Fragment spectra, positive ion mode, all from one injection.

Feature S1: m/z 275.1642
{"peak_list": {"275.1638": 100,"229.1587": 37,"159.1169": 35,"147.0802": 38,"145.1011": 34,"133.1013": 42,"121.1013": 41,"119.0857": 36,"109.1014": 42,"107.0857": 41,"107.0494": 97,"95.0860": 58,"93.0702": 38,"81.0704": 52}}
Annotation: The ion is C17H23O3+. tR 4.6 min.
Assigned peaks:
  81.0704 = C6H9+
  93.0702 = C7H9+
  95.0860 = C7H11+
  107.0494 = C7H7O+
  107.0857 = C8H11+
  109.1014 = C8H13+
  119.0857 = C9H11+
  147.0802 = C10H11O+
  229.1587 = C16H21O+ (loss of CH2O2)
  275.1638 = C17H23O3+ (precursor)

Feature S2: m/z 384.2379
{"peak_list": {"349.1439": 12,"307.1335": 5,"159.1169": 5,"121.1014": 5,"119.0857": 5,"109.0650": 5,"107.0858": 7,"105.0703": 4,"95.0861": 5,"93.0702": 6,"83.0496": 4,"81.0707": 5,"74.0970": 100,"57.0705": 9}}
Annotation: The ion is C20H34NO6+. tR 4.6 min.
Assigned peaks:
  57.0705 = C4H9+
  81.0707 = C6H9+
  83.0496 = C5H7O+
  93.0702 = C7H9+
  95.0861 = C7H11+
  105.0703 = C8H9+
  107.0858 = C8H11+
  109.0650 = C7H9O+
  119.0857 = C9H11+

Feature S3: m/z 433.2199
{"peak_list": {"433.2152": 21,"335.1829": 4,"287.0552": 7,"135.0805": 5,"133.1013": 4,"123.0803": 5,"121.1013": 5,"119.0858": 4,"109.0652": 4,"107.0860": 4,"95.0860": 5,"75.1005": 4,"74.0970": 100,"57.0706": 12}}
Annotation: No annotation. tR 4.6 min.

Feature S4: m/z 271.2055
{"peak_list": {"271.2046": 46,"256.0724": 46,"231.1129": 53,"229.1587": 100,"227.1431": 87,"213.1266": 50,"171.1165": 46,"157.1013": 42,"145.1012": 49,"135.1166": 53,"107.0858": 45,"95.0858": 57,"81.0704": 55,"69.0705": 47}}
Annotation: The ion is C19H27O+. tR 4.6 min.
Assigned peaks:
  69.0705 = C5H9+
  81.0704 = C6H9+
  95.0858 = C7H11+
  107.0858 = C8H11+
  227.1431 = C16H19O+ (loss of C3H8)
  229.1587 = C16H21O+ (loss of C3H6)
  271.2046 = C19H27O+ (precursor)

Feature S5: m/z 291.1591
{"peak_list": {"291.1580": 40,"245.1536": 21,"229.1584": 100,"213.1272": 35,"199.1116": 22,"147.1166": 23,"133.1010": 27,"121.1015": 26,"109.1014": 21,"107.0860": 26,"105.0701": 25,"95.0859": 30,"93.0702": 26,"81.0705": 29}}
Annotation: The ion is C17H23O4+. tR 4.7 min.
Assigned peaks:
  81.0705 = C6H9+
  93.0702 = C7H9+
  95.0859 = C7H11+
  105.0701 = C8H9+
  107.0860 = C8H11+
  109.1014 = C8H13+
  199.1116 = C14H15O+ (loss of C3H8O3)
  213.1272 = C15H17O+ (loss of C2H6O3)
  229.1584 = C16H21O+ (loss of CH2O3)
  245.1536 = C16H21O2+ (loss of CH2O2)
  291.1580 = C17H23O4+ (precursor)

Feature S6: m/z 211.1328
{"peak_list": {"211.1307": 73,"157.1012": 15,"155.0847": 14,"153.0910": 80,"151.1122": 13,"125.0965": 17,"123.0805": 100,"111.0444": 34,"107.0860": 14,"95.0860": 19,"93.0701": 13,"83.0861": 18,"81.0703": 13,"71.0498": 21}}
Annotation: No annotation. tR 4.7 min.

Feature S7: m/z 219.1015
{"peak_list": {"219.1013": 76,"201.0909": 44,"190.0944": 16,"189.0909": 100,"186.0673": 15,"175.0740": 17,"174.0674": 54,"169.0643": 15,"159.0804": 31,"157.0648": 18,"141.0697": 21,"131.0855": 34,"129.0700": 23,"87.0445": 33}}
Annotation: The ion is C13H15O3+. tR 4.7 min.
Assigned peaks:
  87.0445 = C4H7O2+
  129.0700 = C10H9+ (loss of C3H6O3)
  141.0697 = C11H9+ (loss of C2H6O3)
  157.0648 = C11H9O+ (loss of C2H6O2)
  159.0804 = C11H11O+ (loss of C2H4O2)
  169.0643 = C12H9O+ (loss of CH6O2)
  174.0674 = C11H10O2+•
  186.0673 = C12H10O2+•
  189.0909 = C12H13O2+ (loss of CH2O)
  201.0909 = C13H13O2+ (loss of H2O)
  219.1013 = C13H15O3+ (precursor)

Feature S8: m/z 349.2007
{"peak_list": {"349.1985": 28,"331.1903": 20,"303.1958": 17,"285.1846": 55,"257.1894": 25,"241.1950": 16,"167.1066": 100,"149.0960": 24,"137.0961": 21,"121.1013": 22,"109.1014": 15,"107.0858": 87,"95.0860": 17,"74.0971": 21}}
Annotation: The ion is C20H29O5+. tR 4.8 min.
Assigned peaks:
  95.0860 = C7H11+
  107.0858 = C8H11+
  109.1014 = C8H13+
  137.0961 = C9H13O+
  167.1066 = C10H15O2+
  241.1950 = C18H25+
  257.1894 = C18H25O+ (loss of C2H4O4)
  285.1846 = C19H25O2+ (loss of CH2O2 + H2O)
  303.1958 = C19H27O3+ (loss of CH2O2)
  331.1903 = C20H27O4+ (loss of H2O)
  349.1985 = C20H29O5+ (precursor)

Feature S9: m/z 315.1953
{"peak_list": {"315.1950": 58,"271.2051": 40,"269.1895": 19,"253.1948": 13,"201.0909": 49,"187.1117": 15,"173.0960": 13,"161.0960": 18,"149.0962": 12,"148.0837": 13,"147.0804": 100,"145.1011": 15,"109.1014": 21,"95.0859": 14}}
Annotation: The ion is C20H27O3+. tR 4.8 min.
Assigned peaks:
  95.0859 = C7H11+
  109.1014 = C8H13+
  147.0804 = C10H11O+
  161.0960 = C11H13O+
  173.0960 = C12H13O+
  187.1117 = C13H15O+
  201.0909 = C13H13O2+
  253.1948 = C19H25+ (loss of CH2O3)
  269.1895 = C19H25O+ (loss of CH2O2)
  271.2051 = C19H27O+ (loss of CO2)
  315.1950 = C20H27O3+ (precursor)
Candidates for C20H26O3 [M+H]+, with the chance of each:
  CC(C)c1ccc2c(c1)C(=O)CC1C(C)(C(=O)O)CCCC21C (0.08)
  12-Oxograndiflorenic acid, C=C1CC23CCC4C(C)(C(=O)O)CCCC4(C)C2=CC(=O)C1C3 (0.07)
  other (0.85)

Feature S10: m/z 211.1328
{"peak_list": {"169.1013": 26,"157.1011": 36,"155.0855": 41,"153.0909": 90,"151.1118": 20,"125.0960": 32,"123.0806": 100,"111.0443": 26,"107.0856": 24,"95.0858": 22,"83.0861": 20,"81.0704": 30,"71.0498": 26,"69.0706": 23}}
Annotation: No annotation. tR 4.8 min.

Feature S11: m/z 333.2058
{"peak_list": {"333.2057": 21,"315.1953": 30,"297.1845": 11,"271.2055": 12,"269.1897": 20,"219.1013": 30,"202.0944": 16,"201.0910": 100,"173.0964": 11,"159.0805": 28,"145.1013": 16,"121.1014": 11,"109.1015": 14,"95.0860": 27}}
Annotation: The ion is C20H29O4+. tR 4.8 min.
Assigned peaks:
  95.0860 = C7H11+
  109.1015 = C8H13+
  159.0805 = C11H11O+
  173.0964 = C12H13O+
  201.0910 = C13H13O2+
  219.1013 = C13H15O3+
  269.1897 = C19H25O+ (loss of CH2O2 + H2O)
  271.2055 = C19H27O+ (loss of CH2O3)
  297.1845 = C20H25O2+ (loss of 2 H2O)
  315.1953 = C20H27O3+ (loss of H2O)
  333.2057 = C20H29O4+ (precursor)

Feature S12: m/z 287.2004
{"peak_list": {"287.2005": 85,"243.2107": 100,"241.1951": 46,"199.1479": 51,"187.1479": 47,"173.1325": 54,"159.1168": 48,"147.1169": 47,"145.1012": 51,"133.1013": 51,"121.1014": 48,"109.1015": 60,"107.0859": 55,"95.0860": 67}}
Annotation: The ion is C19H27O2+. tR 4.8 min.
Assigned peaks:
  95.0860 = C7H11+
  107.0859 = C8H11+
  109.1015 = C8H13+
  187.1479 = C14H19+
  199.1479 = C15H19+ (loss of C4H8O2)
  241.1951 = C18H25+ (loss of CH2O2)
  243.2107 = C18H27+ (loss of CO2)
  287.2005 = C19H27O2+ (precursor)

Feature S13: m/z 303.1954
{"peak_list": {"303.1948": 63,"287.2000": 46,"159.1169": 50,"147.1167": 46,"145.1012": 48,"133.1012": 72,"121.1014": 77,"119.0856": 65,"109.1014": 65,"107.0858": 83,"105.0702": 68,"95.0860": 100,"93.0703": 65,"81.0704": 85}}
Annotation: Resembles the [M+H]+ spectrum of 7-ethenyl-1,4a,7-trimethyl-6-oxo-2,3,4,8,8a,9,10,10a-octahydrophenanthrene-1-carboxylic acid (C=CC1(C)CC2CCC3C(C)(C(=O)O)CCCC3(C)C2=CC1=O, m/z 317.2111); the precursor differs by -CH2. That gives C19H26O3 ([M+H]+). Reads as one CH2 fewer (demethylated form or lower homolog). Treat the relationship as a lead only. May be an in-source fragment of S8. tR 4.8 min.
Assigned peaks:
  81.0704 = C6H9+
  93.0703 = C7H9+
  95.0860 = C7H11+
  105.0702 = C8H9+
  107.0858 = C8H11+
  109.1014 = C8H13+
  119.0856 = C9H11+
  303.1948 = C19H27O3+ (precursor)

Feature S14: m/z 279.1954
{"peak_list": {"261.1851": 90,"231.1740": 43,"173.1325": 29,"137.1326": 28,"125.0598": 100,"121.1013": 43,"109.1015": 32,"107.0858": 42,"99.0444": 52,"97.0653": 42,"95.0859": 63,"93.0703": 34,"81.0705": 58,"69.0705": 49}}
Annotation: C17H27O3+; most likely C17H26O3 as [M+H]+. No structure assigned. tR 4.8 min.
Assigned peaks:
  69.0705 = C5H9+
  81.0705 = C6H9+
  93.0703 = C7H9+
  95.0859 = C7H11+
  97.0653 = C6H9O+
  99.0444 = C5H7O2+
  107.0858 = C8H11+
  109.1015 = C8H13+
  125.0598 = C7H9O2+
  137.1326 = C10H17+
  231.1740 = C16H23O+ (loss of CH4O2)
  261.1851 = C17H25O2+ (loss of H2O)

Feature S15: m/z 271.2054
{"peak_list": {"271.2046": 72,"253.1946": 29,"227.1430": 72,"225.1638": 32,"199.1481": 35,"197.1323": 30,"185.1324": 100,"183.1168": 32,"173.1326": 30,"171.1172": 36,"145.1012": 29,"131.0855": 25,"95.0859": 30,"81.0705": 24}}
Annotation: The ion is C19H27O+. tR 4.8 min.
Assigned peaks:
  81.0705 = C6H9+
  95.0859 = C7H11+
  183.1168 = C14H15+ (loss of C5H12O)
  185.1324 = C14H17+ (loss of C5H10O)
  197.1323 = C15H17+ (loss of C4H10O)
  199.1481 = C15H19+ (loss of C4H8O)
  225.1638 = C17H21+ (loss of C2H6O)
  227.1430 = C16H19O+ (loss of C3H8)
  253.1946 = C19H25+ (loss of H2O)
  271.2046 = C19H27O+ (precursor)

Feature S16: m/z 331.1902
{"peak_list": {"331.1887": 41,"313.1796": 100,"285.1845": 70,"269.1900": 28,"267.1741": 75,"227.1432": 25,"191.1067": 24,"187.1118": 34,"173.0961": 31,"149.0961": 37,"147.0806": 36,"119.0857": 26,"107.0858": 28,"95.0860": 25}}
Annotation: C20H27O4+; most likely C20H26O4 as [M+H]+. No structure assigned. tR 4.8 min.
Assigned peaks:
  95.0860 = C7H11+
  107.0858 = C8H11+
  119.0857 = C9H11+
  147.0806 = C10H11O+
  173.0961 = C12H13O+
  187.1118 = C13H15O+
  191.1067 = C12H15O2+
  227.1432 = C16H19O+
  267.1741 = C19H23O+ (loss of CH2O2 + H2O)
  269.1900 = C19H25O+ (loss of CH2O3)
  285.1845 = C19H25O2+ (loss of CH2O2)
  313.1796 = C20H25O3+ (loss of H2O)
  331.1887 = C20H27O4+ (precursor)
Candidates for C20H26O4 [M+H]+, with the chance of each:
  15-Hydroxy-7-oxodehydroabietic acid, CC(C)(O)c1ccc2c(c1)C(=O)CC1C(C)(C(=O)O)CCCC21C (0.08)
  CC(C)C1=CC2(O)CCC3C4(C)CCCC3(C(=O)OC4)C2=CC1=O (0.05)
  other (0.87)

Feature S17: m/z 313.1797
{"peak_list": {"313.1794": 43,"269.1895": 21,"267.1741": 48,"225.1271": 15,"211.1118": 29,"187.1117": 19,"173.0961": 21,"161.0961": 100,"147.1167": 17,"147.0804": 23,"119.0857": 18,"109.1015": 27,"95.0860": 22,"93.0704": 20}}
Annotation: The ion is C20H25O3+. May be an in-source fragment of S16. tR 4.8 min.
Assigned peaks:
  93.0704 = C7H9+
  95.0860 = C7H11+
  109.1015 = C8H13+
  119.0857 = C9H11+
  147.0804 = C10H11O+
  161.0961 = C11H13O+
  173.0961 = C12H13O+
  187.1117 = C13H15O+
  211.1118 = C15H15O+
  225.1271 = C16H17O+ (loss of C4H8O2)
  267.1741 = C19H23O+ (loss of CH2O2)
  269.1895 = C19H25O+ (loss of CO2)
  313.1794 = C20H25O3+ (precursor)

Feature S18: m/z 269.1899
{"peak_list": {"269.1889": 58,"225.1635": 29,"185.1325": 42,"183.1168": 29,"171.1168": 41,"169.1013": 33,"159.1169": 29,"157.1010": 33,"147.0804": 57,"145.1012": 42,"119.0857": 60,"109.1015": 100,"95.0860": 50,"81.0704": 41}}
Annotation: The ion is C19H25O+. tR 4.9 min.
Assigned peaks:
  81.0704 = C6H9+
  95.0860 = C7H11+
  109.1015 = C8H13+
  119.0857 = C9H11+
  147.0804 = C10H11O+
  169.1013 = C13H13+
  183.1168 = C14H15+ (loss of C5H10O)
  185.1325 = C14H17+ (loss of C5H8O)
  225.1635 = C17H21+ (loss of C2H4O)
  269.1889 = C19H25O+ (precursor)

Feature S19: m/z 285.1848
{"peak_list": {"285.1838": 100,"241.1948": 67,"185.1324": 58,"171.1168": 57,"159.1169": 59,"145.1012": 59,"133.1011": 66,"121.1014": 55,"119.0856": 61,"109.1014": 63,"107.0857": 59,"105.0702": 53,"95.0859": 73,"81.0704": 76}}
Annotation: The ion is C19H25O2+. tR 4.9 min.
Assigned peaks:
  81.0704 = C6H9+
  95.0859 = C7H11+
  105.0702 = C8H9+
  107.0857 = C8H11+
  109.1014 = C8H13+
  119.0856 = C9H11+
  185.1324 = C14H17+
  241.1948 = C18H25+ (loss of CO2)
  285.1838 = C19H25O2+ (precursor)

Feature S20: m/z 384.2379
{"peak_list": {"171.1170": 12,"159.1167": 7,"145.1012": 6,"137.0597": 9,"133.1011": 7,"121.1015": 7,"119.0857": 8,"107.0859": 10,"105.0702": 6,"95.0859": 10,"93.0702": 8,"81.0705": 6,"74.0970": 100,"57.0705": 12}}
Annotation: The ion is C20H34NO6+. tR 4.9 min.
Assigned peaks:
  57.0705 = C4H9+
  81.0705 = C6H9+
  93.0702 = C7H9+
  95.0859 = C7H11+
  105.0702 = C8H9+
  107.0859 = C8H11+
  119.0857 = C9H11+
  137.0597 = C8H9O2+

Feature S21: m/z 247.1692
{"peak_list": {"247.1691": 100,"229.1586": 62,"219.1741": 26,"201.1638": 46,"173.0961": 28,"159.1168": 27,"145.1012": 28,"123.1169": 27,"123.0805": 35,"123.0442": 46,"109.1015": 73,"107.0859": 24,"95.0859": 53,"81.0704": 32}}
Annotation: The ion is C16H23O2+. tR 4.9 min.
Assigned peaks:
  81.0704 = C6H9+
  95.0859 = C7H11+
  107.0859 = C8H11+
  109.1015 = C8H13+
  123.0442 = C7H7O2+
  123.0805 = C8H11O+
  173.0961 = C12H13O+ (loss of C4H10O)
  201.1638 = C15H21+ (loss of CH2O2)
  219.1741 = C15H23O+ (loss of CO)
  229.1586 = C16H21O+ (loss of H2O)
  247.1691 = C16H23O2+ (precursor)

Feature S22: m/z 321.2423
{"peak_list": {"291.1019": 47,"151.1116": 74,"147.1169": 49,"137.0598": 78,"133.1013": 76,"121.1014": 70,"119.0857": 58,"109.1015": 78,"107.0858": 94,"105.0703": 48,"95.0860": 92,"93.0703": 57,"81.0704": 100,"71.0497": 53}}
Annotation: The ion is C20H33O3+. tR 4.9 min.
Assigned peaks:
  71.0497 = C4H7O+
  81.0704 = C6H9+
  93.0703 = C7H9+
  95.0860 = C7H11+
  105.0703 = C8H9+
  107.0858 = C8H11+
  109.1015 = C8H13+
  119.0857 = C9H11+
  137.0598 = C8H9O2+
  151.1116 = C10H15O+

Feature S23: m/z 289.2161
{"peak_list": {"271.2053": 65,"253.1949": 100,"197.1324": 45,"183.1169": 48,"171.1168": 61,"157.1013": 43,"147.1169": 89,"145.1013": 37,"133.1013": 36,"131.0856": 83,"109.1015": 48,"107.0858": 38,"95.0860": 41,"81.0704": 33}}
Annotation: The ion is C19H29O2+. tR 4.9 min.
Assigned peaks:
  81.0704 = C6H9+
  95.0860 = C7H11+
  107.0858 = C8H11+
  109.1015 = C8H13+
  253.1949 = C19H25+ (loss of 2 H2O)
  271.2053 = C19H27O+ (loss of H2O)

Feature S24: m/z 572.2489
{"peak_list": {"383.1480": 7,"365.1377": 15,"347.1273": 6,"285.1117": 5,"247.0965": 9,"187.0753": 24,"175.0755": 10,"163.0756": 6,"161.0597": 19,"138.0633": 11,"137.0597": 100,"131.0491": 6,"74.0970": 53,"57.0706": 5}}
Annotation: The ion is C30H38NO10+. tR 4.9 min.
Assigned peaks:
  57.0706 = C4H9+
  131.0491 = C9H7O+
  137.0597 = C8H9O2+
  161.0597 = C10H9O2+
  163.0756 = C10H11O2+
  175.0755 = C11H11O2+
  187.0753 = C12H11O2+
  247.0965 = C14H15O4+
  285.1117 = C17H17O4+
  347.1273 = C22H19O4+

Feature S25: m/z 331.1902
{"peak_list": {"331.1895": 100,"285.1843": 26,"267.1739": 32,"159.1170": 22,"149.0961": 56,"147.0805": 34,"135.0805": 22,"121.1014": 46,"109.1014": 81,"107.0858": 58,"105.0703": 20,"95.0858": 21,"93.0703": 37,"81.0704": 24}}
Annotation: The ion is C20H27O4+. tR 4.9 min.
Assigned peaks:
  81.0704 = C6H9+
  93.0703 = C7H9+
  95.0858 = C7H11+
  105.0703 = C8H9+
  107.0858 = C8H11+
  109.1014 = C8H13+
  135.0805 = C9H11O+
  147.0805 = C10H11O+
  267.1739 = C19H23O+ (loss of CH2O2 + H2O)
  285.1843 = C19H25O2+ (loss of CH2O2)
  331.1895 = C20H27O4+ (precursor)

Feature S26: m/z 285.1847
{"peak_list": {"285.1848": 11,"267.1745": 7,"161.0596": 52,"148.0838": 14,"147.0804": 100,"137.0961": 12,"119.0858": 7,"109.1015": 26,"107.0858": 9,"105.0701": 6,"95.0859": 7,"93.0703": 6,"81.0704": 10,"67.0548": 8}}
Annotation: The ion is C19H25O2+. tR 5.0 min.
Assigned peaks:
  67.0548 = C5H7+
  81.0704 = C6H9+
  93.0703 = C7H9+
  95.0859 = C7H11+
  105.0701 = C8H9+
  107.0858 = C8H11+
  109.1015 = C8H13+
  119.0858 = C9H11+
  137.0961 = C9H13O+
  147.0804 = C10H11O+
  161.0596 = C10H9O2+
  267.1745 = C19H23O+ (loss of H2O)
  285.1848 = C19H25O2+ (precursor)

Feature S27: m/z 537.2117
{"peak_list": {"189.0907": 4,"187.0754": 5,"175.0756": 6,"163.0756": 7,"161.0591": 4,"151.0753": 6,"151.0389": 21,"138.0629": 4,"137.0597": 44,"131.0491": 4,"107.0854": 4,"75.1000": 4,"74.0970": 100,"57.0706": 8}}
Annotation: Unassigned. tR 5.0 min.

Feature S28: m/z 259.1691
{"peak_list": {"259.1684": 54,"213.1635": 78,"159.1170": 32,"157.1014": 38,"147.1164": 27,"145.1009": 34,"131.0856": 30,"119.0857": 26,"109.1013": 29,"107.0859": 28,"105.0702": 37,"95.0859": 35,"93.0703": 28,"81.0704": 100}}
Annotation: The ion is C17H23O2+. tR 5.0 min.
Assigned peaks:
  81.0704 = C6H9+
  93.0703 = C7H9+
  95.0859 = C7H11+
  105.0702 = C8H9+
  107.0859 = C8H11+
  109.1013 = C8H13+
  119.0857 = C9H11+
  213.1635 = C16H21+ (loss of CH2O2)
  259.1684 = C17H23O2+ (precursor)

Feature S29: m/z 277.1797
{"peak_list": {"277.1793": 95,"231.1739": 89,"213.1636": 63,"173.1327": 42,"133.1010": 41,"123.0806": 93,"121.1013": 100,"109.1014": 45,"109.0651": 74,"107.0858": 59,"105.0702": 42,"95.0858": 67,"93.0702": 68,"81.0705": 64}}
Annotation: The ion is C17H25O3+. tR 5.0 min.
Assigned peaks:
  81.0705 = C6H9+
  93.0702 = C7H9+
  95.0858 = C7H11+
  105.0702 = C8H9+
  107.0858 = C8H11+
  109.0651 = C7H9O+
  109.1014 = C8H13+
  123.0806 = C8H11O+
  213.1636 = C16H21+ (loss of CH2O2 + H2O)
  231.1739 = C16H23O+ (loss of CH2O2)
  277.1793 = C17H25O3+ (precursor)

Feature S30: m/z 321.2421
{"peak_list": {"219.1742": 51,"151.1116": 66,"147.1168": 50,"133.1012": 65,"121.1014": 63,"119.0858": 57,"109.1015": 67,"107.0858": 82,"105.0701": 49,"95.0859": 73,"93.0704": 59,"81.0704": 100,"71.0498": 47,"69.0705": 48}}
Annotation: The ion is C20H33O3+. tR 5.0 min.
Assigned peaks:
  69.0705 = C5H9+
  71.0498 = C4H7O+
  81.0704 = C6H9+
  93.0704 = C7H9+
  95.0859 = C7H11+
  105.0701 = C8H9+
  107.0858 = C8H11+
  109.1015 = C8H13+
  119.0858 = C9H11+
  151.1116 = C10H15O+
  219.1742 = C15H23O+

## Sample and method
Source given for the study: environmental samples
Instrument: Q Exactive HF
Preparation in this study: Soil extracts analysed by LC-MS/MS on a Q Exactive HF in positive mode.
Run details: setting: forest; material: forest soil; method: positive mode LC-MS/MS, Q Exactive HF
Title: Tuebingen Forest Soil Meta-Metabolome
